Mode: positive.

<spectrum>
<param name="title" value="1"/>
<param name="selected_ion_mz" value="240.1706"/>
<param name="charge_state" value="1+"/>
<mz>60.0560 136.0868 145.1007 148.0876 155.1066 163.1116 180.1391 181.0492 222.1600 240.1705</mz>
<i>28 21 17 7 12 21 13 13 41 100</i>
<annotation>"" "C7H10N3+ (C5H12O2 lost)" "C11H13+ (CH9N3O2 lost)" "C10H12O+•" "C9H15O2+ (C3H7N3 lost)" "C11H15O+ (CH7N3O lost)" "C11H18NO+ (CH4N2O lost)" "" "C12H20N3O+ (H2O lost)" "C12H22N3O2+ precursor"</annotation>
</spectrum>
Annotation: The ion is C12H22N3O2+. Confidence 0.96. tR 1.3 min.

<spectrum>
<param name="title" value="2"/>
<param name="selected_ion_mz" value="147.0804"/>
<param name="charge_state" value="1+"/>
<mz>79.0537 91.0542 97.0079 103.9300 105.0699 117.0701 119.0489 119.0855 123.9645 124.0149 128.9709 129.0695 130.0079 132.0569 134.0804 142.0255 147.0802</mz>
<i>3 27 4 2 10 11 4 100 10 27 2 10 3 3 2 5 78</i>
<annotation>"" "C7H7+ (C3H4O lost)" "" "" "C8H9+ (C2H2O lost)" "C9H9+ (CH2O lost)" "" "C9H11+ (CO lost)" "" "" "" "C10H9+ (H2O lost)" "" "" "" "" "C10H11O+ precursor"</annotation>
</spectrum>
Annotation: The ion is C10H11O+. Confidence 1.00. tR 1.3 min.

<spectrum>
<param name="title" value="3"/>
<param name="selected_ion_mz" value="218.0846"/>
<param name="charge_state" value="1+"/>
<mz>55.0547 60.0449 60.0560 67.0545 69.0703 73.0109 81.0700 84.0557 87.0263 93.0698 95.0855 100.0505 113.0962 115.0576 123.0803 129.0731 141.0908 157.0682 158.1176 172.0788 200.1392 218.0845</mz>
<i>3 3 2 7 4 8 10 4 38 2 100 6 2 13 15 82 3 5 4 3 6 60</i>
<annotation>"" "" "" "C5H7+ (C4H9NO3S lost)" "C5H9+ (C4H7NO3S lost)" "C3H5S+ (C6H11NO3 lost)" "C6H9+ (C3H7NO3S lost)" "" "C4H7S+ (C5H9NO3 lost)" "" "C7H11+ (C2H5NO3S lost)" "" "" "C6H11S+ (C3H5NO3 lost)" "C8H11O+ (CH5NO2S lost)" "C7H13S+ (C2H3NO3 lost)" "" "C8H13OS+ (CH3NO2 lost)" "C8H16NO2+ (COS lost)" "" "" "C9H16NO3S+ precursor"</annotation>
</spectrum>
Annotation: The ion is C9H16NO3S+. Confidence 0.99. tR 1.4 min.

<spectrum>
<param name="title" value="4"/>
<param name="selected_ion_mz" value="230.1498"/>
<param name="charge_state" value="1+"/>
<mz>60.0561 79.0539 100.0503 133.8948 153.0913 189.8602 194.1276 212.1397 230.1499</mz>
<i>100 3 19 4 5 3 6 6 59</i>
<annotation>"" "" "C3H6N3O+ (C7H14O2 lost)" "" "C9H13O2+ (CH7N3O lost)" "" "" "C10H18N3O2+ (H2O lost)" "C10H20N3O3+ precursor"</annotation>
</spectrum>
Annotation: C10H20N3O3+; most likely C10H19N3O3 as [M+H]+. No structure assigned. Confidence 0.71. tR 1.4 min.
Chance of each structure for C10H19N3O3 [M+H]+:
  N=C(N)NC(=O)CCCCCCCC(=O)O (in silico): 15%
  none of these: 85%

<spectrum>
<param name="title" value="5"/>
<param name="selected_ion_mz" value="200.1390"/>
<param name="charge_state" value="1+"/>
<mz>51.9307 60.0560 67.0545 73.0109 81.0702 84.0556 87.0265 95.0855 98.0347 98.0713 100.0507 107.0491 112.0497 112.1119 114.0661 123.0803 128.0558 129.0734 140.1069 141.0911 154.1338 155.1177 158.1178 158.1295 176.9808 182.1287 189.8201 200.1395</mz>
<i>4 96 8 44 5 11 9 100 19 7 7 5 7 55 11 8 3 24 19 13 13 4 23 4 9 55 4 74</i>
<annotation>"" "" "C5H7+ (C4H11N3O2 lost)" "" "C6H9+ (C3H9N3O2 lost)" "C3H6N3+ (C6H12O2 lost)" "" "C7H11+ (C2H7N3O2 lost)" "C3H4N3O+ (C6H14O lost)" "C4H8N3+ (C5H10O2 lost)" "C3H6N3O+ (C6H12O lost)" "C7H7O+ (C2H11N3O lost)" "C4H6N3O+ (C5H12O lost)" "C7H14N+ (C2H4N2O2 lost)" "C4H8N3O+ (C5H10O lost)" "C8H11O+ (CH7N3O lost)" "" "" "C8H14NO+ (CH4N2O lost)" "C8H13O2+ (CH5N3 lost)" "C8H16N3+ (CH2O2 lost)" "" "C8H16NO2+ (CH2N2 lost)" "C7H16N3O+ (C2H2O lost)" "" "C9H16N3O+ (H2O lost)" "" "C9H18N3O2+ precursor"</annotation>
</spectrum>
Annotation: Tentative composition C9H18N3O2+. Confidence 0.52. tR 1.5 min.

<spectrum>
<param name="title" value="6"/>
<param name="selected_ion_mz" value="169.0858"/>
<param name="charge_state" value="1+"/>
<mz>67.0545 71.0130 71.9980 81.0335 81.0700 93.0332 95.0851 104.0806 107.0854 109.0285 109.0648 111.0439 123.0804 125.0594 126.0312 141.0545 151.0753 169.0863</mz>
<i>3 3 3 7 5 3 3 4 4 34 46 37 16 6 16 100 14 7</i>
<annotation>"" "" "" "C5H5O+ (C4H8O2 lost)" "C6H9+ (C3H4O3 lost)" "" "" "" "" "C6H5O2+ (C3H8O lost)" "C7H9O+ (C2H4O2 lost)" "C6H7O2+ (C3H6O lost)" "C8H11O+ (CH2O2 lost)" "C7H9O2+ (C2H4O lost)" "C6H6O3+•" "C7H9O3+ (C2H4 lost)" "C9H11O2+ (H2O lost)" "C9H13O3+ precursor"</annotation>
</spectrum>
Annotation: The ion is C9H13O3+. Confidence 1.00. tR 1.5 min.

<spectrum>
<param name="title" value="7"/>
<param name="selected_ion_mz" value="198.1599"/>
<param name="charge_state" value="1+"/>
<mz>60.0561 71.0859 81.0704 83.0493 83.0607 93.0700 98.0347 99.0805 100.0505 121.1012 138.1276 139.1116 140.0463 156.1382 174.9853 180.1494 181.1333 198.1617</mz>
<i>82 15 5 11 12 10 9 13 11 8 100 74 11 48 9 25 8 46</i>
<annotation>"" "C5H11+ (C5H9N3O lost)" "C6H9+ (C4H11N3O lost)" "C5H7O+ (C5H13N3 lost)" "C4H7N2+ (C6H13NO lost)" "C7H9+ (C3H11N3O lost)" "C3H4N3O+ (C7H16 lost)" "C6H11O+ (C4H9N3 lost)" "C3H6N3O+ (C7H14 lost)" "C9H13+ (CH7N3O lost)" "C9H16N+ (CH4N2O lost)" "C9H15O+ (CH5N3 lost)" "" "C9H18NO+ (CH2N2 lost)" "" "C10H18N3+ (H2O lost)" "C10H17N2O+ (NH3 lost)" "C10H20N3O+ precursor"</annotation>
</spectrum>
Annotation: The ion is C10H20N3O+. Confidence 0.98. tR 1.5 min.

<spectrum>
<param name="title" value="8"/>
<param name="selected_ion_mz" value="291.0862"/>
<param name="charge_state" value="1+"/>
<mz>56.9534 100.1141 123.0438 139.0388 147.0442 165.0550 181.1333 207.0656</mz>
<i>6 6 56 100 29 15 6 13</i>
<annotation>"" "" "C7H7O2+ (C8H8O4 lost)" "C7H7O3+ (C8H8O3 lost)" "C9H7O2+ (C6H8O4 lost)" "C9H9O3+ (C6H6O3 lost)" "" "C11H11O4+ (C4H4O2 lost)"</annotation>
</spectrum>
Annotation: epicatechin, C15H14O6, [M+H]+, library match (level 2). SMILES Oc1cc(O)c2c(c1)OC(c1ccc(O)c(O)c1)C(O)C2 Could also be 3`,4,4`,5,7-Pentahydroxyflavan (Oc1cc(O)c2c(c1)OC(c1ccc(O)c(O)c1)CC2O). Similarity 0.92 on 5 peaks. tR 1.5 min.

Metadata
Source given for the study: environmental samples
Mass spectrometer: Q Exactive
Preparation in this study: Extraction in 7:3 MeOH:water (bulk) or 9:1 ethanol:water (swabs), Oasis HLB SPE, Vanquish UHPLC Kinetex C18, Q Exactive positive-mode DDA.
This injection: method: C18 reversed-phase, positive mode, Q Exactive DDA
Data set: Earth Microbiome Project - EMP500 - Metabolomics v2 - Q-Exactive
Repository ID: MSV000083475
